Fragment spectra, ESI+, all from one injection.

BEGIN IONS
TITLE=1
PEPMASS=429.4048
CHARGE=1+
338.3419 100 C22H44NO+ (loss of C3H9NO2)
321.3145 17 C22H41O+
97.1014 12 C7H13+
83.0854 9 C6H11+
95.0858 6 C7H11+
303.3040 6 C22H39+
135.1161 6 C10H15+
111.1170 5 C8H15+
109.1010 4
81.0701 3
114.0914 3
223.7445 3
295.9483 3
END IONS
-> Ion formula C25H53N2O3+; adduct and structure open. (p = 0.97). Observed at 349 s.

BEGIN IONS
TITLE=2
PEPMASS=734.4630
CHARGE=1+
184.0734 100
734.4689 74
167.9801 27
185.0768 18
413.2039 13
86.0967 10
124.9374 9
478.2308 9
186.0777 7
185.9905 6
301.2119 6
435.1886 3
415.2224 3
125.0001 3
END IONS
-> Unknown. Observed at 341 s.

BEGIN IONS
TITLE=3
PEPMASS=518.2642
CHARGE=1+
229.1550 100 C11H21N2O3+
104.0530 29 C4H10NS+
86.0966 11 C5H12N+
102.0551 6 C4H8NO2+
282.1814 4 C14H24N3O3+
185.1655 4
360.1957 3
173.1290 3
201.1247 3
213.1598 3
440.8298 2
183.1504 2
272.1065 2
END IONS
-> C22H40N5O7S+; most likely C22H39N5O7S as [M+H]+. No structure assigned. Likely class: Polypeptides. (p = 0.96). Observed at 138 s.

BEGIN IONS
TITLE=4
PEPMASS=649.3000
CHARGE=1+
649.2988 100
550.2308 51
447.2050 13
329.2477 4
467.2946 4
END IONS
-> C28H46N6NaO8S+; most likely C28H46N6O8S as [M+Na]+. No structure assigned. Likely class: Polypeptides. This ion alone may not settle the call. (p = 0.92). Observed at 169 s.

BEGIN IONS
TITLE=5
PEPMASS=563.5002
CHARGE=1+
563.5032 100 C36H67O4+ precursor
95.0855 41 C7H11+
81.0701 40 C6H9+
109.1013 22 C8H13+
83.0856 22 C6H11+
97.1014 17 C7H13+
121.1016 12 C9H13+
135.1169 12 C10H15+
85.1015 12 C6H13+
137.1329 6 C10H17+
123.1170 5 C9H15+
149.1323 5 C11H17+
107.0858 5 C8H11+
93.0703 4 C7H9+
END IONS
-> C36H67O4+; most likely C36H68O5 as [M+H-H2O]+. No structure assigned. Likely class: Glycerolipids. (p = 0.91). Observed at 332 s.

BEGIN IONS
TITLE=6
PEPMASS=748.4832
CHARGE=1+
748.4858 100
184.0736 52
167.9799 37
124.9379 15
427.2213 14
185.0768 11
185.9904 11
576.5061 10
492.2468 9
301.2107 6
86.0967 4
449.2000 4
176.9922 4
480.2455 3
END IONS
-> No annotation. Observed at 335 s.

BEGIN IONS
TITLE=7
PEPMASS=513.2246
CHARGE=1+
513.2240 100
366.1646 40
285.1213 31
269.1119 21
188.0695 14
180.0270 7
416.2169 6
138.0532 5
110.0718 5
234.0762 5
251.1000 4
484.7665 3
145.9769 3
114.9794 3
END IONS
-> Unknown. Observed at 141 s.

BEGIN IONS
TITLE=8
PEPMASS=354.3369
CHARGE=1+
97.1014 100 C7H13+
103.0754 75 C5H11O2+
95.0857 57 C7H11+
83.0858 56 C6H11+
81.0703 56 C6H9+
111.1169 52 C8H15+
354.3365 38 C22H44NO2+ precursor
319.2994 37 C22H39O+ (loss of H2O + NH3)
109.1012 26 C8H13+
85.1015 13 C6H13+
309.3149 12 C21H41O+ (loss of CH3NO)
123.1168 11 C9H15+
175.1483 10 C13H19+
301.2890 10 C22H37+ (loss of 2 H2O + NH3)
END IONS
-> Ion formula C22H44NO2+; adduct and structure open. (p = 0.96). Observed at 340 s.

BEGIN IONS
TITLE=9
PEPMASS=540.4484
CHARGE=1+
89.0598 100
133.0862 53
254.2482 20 C16H32NO+
282.2790 19 C18H36NO+
85.1015 17 C6H13+
177.1124 14
523.4194 11 C28H59O8+ (loss of NH3)
253.2642 7
327.2024 6 C14H31O8+
509.5074 5
329.3052 5
87.0440 4 C4H7O2+
281.2965 4
285.2805 4
END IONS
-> Ion formula C28H62NO8+; adduct and structure open. Likely class: Organooxygen compounds. (p = 0.99). Observed at 342 s.

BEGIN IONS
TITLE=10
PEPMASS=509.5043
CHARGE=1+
254.2478 100 C16H32NO+
282.2789 92 C18H36NO+
253.2641 30 C16H33N2+
281.2951 25 C18H37N2+
271.2748 21 C16H35N2O+
299.3049 17 C18H39N2O+
509.5032 13 C32H65N2O2+ precursor
310.3095 7 C20H40NO+
226.2168 7 C14H28NO+
END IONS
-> C32H65N2O2+; most likely C32H64N2O2 as [M+H]+. No structure assigned. Likely class: Fatty Acyls. (p = 0.93). Observed at 340 s.
Candidates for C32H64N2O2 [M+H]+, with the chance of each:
0.50 N-[2-(tetradecanoylamino)ethyl]hexadecanamide, CCCCCCCCCCCCCCCC(=O)NCCNC(=O)CCCCCCCCCCCCC
0.50 not listed

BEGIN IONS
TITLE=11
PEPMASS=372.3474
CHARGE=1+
97.1012 100 C7H13+
83.0856 86 C6H11+
95.0855 60 C7H11+
81.0700 55 C6H9+
111.1167 50 C8H15+
109.1017 46 C8H13+
319.2996 45 C22H39O+ (loss of 2 H2O + NH3)
355.3189 35
354.3368 34 C22H44NO2+ (loss of H2O)
301.2885 25 C22H37+ (loss of H9NO3)
337.3105 25 C22H41O2+ (loss of H2O + NH3)
123.1169 24 C9H15+
133.1012 24 C10H13+
283.2633 22 C18H35O2+ (loss of C4H11NO)
END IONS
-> Ion formula C22H46NO3+; adduct and structure open. (p = 1.00). Observed at 317 s.

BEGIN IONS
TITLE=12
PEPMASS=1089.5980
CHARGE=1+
229.1551 100 C11H21N2O3+
383.2287 51
201.1234 44 C9H17N2O3+
173.1287 30 C8H17N2O2+
155.0820 26 C7H11N2O2+
217.1342 21 C13H17N2O+
286.1764 20
627.3504 18
127.0866 15 C6H11N2O+
136.0760 15 C8H10NO+
300.1921 8
245.1286 7 C14H17N2O2+
120.0810 7 C8H10N+
667.5032 6
END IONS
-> C55H81N10O13+; most likely C55H80N10O13 as [M+H]+. No structure assigned. (p = 0.91). Observed at 203 s.
Candidates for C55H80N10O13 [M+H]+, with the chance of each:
0.49 CCC(C)C(NC(=O)C1CCCN1C(=O)CNC(=O)C1CCCN1C(=O)C(Cc1ccccc1)NC(=O)C1CCCN1C(=O)C(Cc1ccc(O)cc1)NC(=O)C(NC(=O)C(CC(C)C)NC(=O)C(N)CO)C(C)C)C(=O)O
0.51 not listed

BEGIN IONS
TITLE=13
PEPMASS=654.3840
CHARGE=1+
427.2555 100 C20H35N4O6+
183.1493 19 C10H19N2O+
211.1443 17 C11H19N2O2+
86.0966 17 C5H12N+
200.1394 16 C9H18N3O2+
330.2025 13
308.1970 10 C16H26N3O3+
126.0551 7 C6H8NO2+
245.1135 6
541.2118 6
195.1129 6 C10H15N2O2+
312.1914 6 C15H26N3O4+
98.0602 5 C5H8NO+
228.1345 4 C10H18N3O3+
END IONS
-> C30H52N7O9+; most likely C30H51N7O9 as [M+H]+. No structure assigned. Likely class: Polypeptides. (p = 0.91). Observed at 140 s.
Candidates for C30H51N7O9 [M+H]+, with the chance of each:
0.52 CCC(C)C(NC(=O)C(N)CC(N)=O)C(=O)N1CCCC1C(=O)N1CCCC1C(=O)NC(CC(C)C)C(=O)NC(C(=O)O)C(C)O
0.06 CC(C)CC(NC(=O)C1CCCN1C(=O)C1CCCN1C(=O)C(CC(C)C)NC(=O)C(N)CC(N)=O)C(=O)NC(C(=O)O)C(C)O
0.03 CCC(C)C(NC(=O)C1CCCN1C(=O)C1CCCN1C(=O)C(NC(=O)C(N)CC(N)=O)C(C)CC)C(=O)NC(C(=O)O)C(C)O (in silico)
0.39 not listed

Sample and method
MS platform: Q Exactive
Preparation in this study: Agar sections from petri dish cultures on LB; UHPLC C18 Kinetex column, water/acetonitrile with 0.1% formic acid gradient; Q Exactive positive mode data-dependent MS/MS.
Run type: medium control
Medium: LB agar
Dataset: Pseud Bac timecourse 2
Repository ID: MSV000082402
